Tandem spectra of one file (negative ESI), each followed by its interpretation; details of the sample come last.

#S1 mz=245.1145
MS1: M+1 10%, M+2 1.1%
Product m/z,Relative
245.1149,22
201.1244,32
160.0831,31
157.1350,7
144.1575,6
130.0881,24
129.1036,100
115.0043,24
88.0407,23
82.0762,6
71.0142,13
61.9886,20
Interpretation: Ion formula C10H17N2O5-; adduct and structure open. Eluted at 655 s. CE 77.
Peak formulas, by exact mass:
  m/z 71.0142 C3H3O2-
  m/z 88.0407 C3H6NO2-
  m/z 115.0043 C4H3O4-
  m/z 129.1036 C6H13N2O-
  m/z 130.0881 C6H12NO2-
  m/z 157.1350 C8H17N2O- (C2O4 lost)
  m/z 201.1244 C9H17N2O3- (CO2 lost)
  m/z 245.1149 precursor

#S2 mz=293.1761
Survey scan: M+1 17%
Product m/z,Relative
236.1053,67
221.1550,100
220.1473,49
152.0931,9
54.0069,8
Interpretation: Ion C17H25O4-, likely [M-H]- of C17H26O4; structure open. Eluted at 518 s. CE 77.
Possible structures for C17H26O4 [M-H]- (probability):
  CC(C)(C)C1=CC(O)(CCC(=O)O)C=C(C(C)(C)C)C1=O, p=36%
  CCOC(=O)C1=CC(O)(C(C)(C)C)C(=O)C(C(C)(C)C)=C1, p=4%
  (3,5-ditert-butyl-4-hydroxyphenyl) 3-hydroxypropanoate, CC(C)(C)c1cc(OC(=O)CCO)cc(C(C)(C)C)c1O, p=4%
  something else, p=56%
Peak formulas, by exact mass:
  m/z 220.1473 C14H20O2-•
  m/z 221.1550 C14H21O2- (C3H4O2 lost)
  m/z 236.1053 C13H16O4-•

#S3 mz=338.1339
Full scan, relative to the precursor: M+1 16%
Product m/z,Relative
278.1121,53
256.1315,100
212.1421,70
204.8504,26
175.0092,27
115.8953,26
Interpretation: Unknown. Eluted at 629 s. CE 77.

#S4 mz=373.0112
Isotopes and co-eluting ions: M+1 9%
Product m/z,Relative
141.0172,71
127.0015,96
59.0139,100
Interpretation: No confident match or formula. Eluted at 542 s. CE 77.

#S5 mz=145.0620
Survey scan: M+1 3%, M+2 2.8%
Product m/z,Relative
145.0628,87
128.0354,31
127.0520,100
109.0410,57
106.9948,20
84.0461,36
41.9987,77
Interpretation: Glutamine, NC(=O)CCC(N)C(=O)O; C5H10N2O3, [M-H]-. No standard was run. Eluted at 595 s. CE 77.
Possible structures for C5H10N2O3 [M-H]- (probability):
  Glutamine, NC(=O)CCC(N)C(=O)O, p=91%
  something else, p=9%
Peak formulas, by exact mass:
  m/z 41.9987 CNO- cyanate
  m/z 84.0461 C4H6NO- (CH3NO2 lost)
  m/z 109.0410 C5H5N2O- (2 H2O lost)
  m/z 127.0520 C5H7N2O2- (H2O lost)
  m/z 128.0354 C5H6NO3- (NH3 lost)
  m/z 145.0628 precursor

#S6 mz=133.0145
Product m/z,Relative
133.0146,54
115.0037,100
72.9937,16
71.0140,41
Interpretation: Ion formula C4H5O5-; adduct and structure open. Eluted at 691 s. CE 77.
Peak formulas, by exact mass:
  m/z 71.0140 C3H3O2- (CH2O3 lost)
  m/z 72.9937 C2HO3- (C2H4O2 lost)
  m/z 115.0037 C4H3O4- (H2O lost)
  m/z 133.0146 precursor

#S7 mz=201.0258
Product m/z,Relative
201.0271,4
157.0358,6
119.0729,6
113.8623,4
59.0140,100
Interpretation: Unknown. Eluted at 535 s. CE 77.

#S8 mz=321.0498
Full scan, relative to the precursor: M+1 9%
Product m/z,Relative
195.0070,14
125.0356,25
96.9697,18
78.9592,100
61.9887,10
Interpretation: Ion formula C10H14N2O8P-; adduct and structure open. Eluted at 616 s. CE 77.
Peak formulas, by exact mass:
  m/z 78.9592 O3P-
  m/z 96.9697 H2O4P-
  m/z 125.0356 C5H5N2O2-
  m/z 195.0070 C5H8O6P-

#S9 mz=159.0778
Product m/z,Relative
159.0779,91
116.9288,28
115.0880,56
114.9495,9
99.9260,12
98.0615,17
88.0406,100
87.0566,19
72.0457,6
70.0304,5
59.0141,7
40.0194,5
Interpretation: alanyl-L-alanine, C6H12N2O3, [M-H]-, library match (level 2). SMILES N(C(=O)C(C)N)C(C)C(=O)O Regioisomers cannot be ruled out by MS2. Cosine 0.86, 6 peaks. Eluted at 543 s. CE 77.
Peak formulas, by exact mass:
  m/z 70.0304 C3H4NO- (C3H7NO2 lost)
  m/z 72.0457 C3H6NO- (C3H5NO2 lost)
  m/z 87.0566 C3H7N2O- (C3H4O2 lost)
  m/z 88.0406 C3H6NO2- (C3H5NO lost)
  m/z 98.0615 C5H8NO- (CH3NO2 lost)
  m/z 115.0880 C5H11N2O- (CO2 lost)
  m/z 159.0779 precursor

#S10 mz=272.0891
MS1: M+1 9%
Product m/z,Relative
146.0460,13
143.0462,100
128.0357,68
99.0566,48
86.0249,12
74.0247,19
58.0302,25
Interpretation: Ion formula C10H14N3O6-; adduct and structure open. Likely class: Carboxylic acids and derivatives. Eluted at 676 s. CE 77.
Peak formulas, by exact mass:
  m/z 58.0302 C2H4NO-
  m/z 74.0247 C2H4NO2-
  m/z 86.0249 C3H4NO2-
  m/z 99.0566 C4H7N2O-
  m/z 128.0357 C5H6NO3-
  m/z 143.0462 C5H7N2O3-
  m/z 146.0460 C5H8NO4-

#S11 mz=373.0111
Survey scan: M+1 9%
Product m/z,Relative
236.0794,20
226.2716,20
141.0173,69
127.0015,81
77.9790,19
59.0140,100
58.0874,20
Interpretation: Unknown. Eluted at 568 s. CE 77.

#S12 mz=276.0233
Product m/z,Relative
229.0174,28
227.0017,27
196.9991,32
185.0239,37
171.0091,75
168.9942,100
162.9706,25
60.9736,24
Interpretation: Unknown. Eluted at 625 s. CE 77.

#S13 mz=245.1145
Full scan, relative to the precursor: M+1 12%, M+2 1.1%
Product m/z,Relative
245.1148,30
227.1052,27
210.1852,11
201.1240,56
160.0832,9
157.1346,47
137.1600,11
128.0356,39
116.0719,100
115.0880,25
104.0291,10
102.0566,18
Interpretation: [M-H]- of Val-Glu (C10H18N2O5); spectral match. C(=O)(O)C(CCC(=O)O)NC(=O)C(N)C(C)C A positional isomer or stereoisomer could give the same spectrum. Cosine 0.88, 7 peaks. Eluted at 678 s. CE 77.
Peak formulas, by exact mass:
  m/z 102.0566 C4H8NO2-
  m/z 115.0880 C5H11N2O-
  m/z 116.0719 C5H10NO2-
  m/z 128.0356 C5H6NO3-
  m/z 157.1346 C8H17N2O- (C2O4 lost)
  m/z 201.1240 C9H17N2O3- (CO2 lost)
  m/z 245.1148 precursor

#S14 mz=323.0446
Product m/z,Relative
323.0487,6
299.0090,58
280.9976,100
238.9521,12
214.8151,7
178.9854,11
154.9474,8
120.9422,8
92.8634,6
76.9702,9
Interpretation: No annotation. Eluted at 563 s. CE 77.

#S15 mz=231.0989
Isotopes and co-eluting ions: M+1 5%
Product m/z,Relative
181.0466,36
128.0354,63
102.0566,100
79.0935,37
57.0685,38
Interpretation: Ion formula C9H15N2O5-; adduct and structure open. Likely class: Carboxylic acids and derivatives. Eluted at 653 s. CE 77.
Peak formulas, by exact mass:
  m/z 102.0566 C4H8NO2-
  m/z 128.0354 C5H6NO3-

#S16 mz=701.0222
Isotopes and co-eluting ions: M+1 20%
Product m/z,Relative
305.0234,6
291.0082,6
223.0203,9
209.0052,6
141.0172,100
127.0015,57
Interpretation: No annotation. Eluted at 540 s. CE 77.

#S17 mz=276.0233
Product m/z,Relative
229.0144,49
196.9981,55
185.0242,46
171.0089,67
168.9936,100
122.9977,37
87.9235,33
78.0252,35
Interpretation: Unknown. Eluted at 686 s. CE 77.

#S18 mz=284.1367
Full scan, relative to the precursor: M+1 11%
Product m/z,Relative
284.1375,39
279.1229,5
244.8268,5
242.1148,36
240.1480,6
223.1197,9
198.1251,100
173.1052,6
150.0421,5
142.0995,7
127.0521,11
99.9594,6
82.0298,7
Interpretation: Ion C11H18N5O4-, likely [M-H]- of C11H19N5O4; structure open. Eluted at 601 s. CE 77.
Possible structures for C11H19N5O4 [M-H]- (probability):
  NC(N)=NCCCC(NC(=O)C1CCC(=O)N1)C(=O)O, p=49%
  cyclo(L-arginyl-glutamyl), N=C(N)NCCCC1NC(=O)C(CCC(=O)O)NC1=O, p=16%
  something else, p=35%
Peak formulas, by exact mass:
  m/z 82.0298 C4H4NO-
  m/z 127.0521 C5H7N2O2-
  m/z 142.0995 C6H12N3O-
  m/z 150.0421 C5H4N5O-
  m/z 173.1052 C6H13N4O2-
  m/z 198.1251 C9H16N3O2- (C2H2N2O2 lost)
  m/z 223.1197 C10H15N4O2- (CH3NO2 lost)
  m/z 242.1148 C10H16N3O4- (CH2N2 lost)
  m/z 284.1375 precursor

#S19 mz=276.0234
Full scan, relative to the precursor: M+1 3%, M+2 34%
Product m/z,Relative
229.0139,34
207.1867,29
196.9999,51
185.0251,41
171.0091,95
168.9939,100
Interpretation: Unknown. Eluted at 629 s. CE 77.

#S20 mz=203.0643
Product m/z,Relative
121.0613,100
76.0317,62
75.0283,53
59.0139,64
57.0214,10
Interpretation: No annotation. Eluted at 551 s. CE 77.

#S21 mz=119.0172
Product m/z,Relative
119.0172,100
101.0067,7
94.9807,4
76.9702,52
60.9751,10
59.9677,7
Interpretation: Tentative composition C4H7O2S-. Likely class: Sulfonyls. Eluted at 555 s. CE 77.
Peak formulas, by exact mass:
  m/z 60.9751 CHOS- (C3H6O lost)
  m/z 76.9702 CHO2S- (C3H6 lost)
  m/z 101.0067 C4H5OS- (H2O lost)
  m/z 119.0172 precursor

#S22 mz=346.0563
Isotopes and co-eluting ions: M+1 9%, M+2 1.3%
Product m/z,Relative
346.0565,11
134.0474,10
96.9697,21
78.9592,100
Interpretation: adenosine 5'-monophosphate, C10H14N5O7P, [M-H]-, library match (level 2). SMILES Nc1ncnc2c1ncn2C1OC(COP(=O)(O)O)C(O)C1O Ambiguous: 3'-AMP (Nc1ncnc2c1ncn2C1OC(CO)C(OP(=O)(O)O)C1O) fits too. Eluted at 676 s. CE 77.
Peak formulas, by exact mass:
  m/z 78.9592 O3P-
  m/z 96.9697 H2O4P-
  m/z 134.0474 C5H4N5-
  m/z 346.0565 precursor

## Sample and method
Sample origin: Escherichia coli
MS platform: Thermo Orbitrap Exploris 240
Material: bacterial cell pellet
Time: 4 h
Strain: clinical isolate
Dose: 4x MIC
Title: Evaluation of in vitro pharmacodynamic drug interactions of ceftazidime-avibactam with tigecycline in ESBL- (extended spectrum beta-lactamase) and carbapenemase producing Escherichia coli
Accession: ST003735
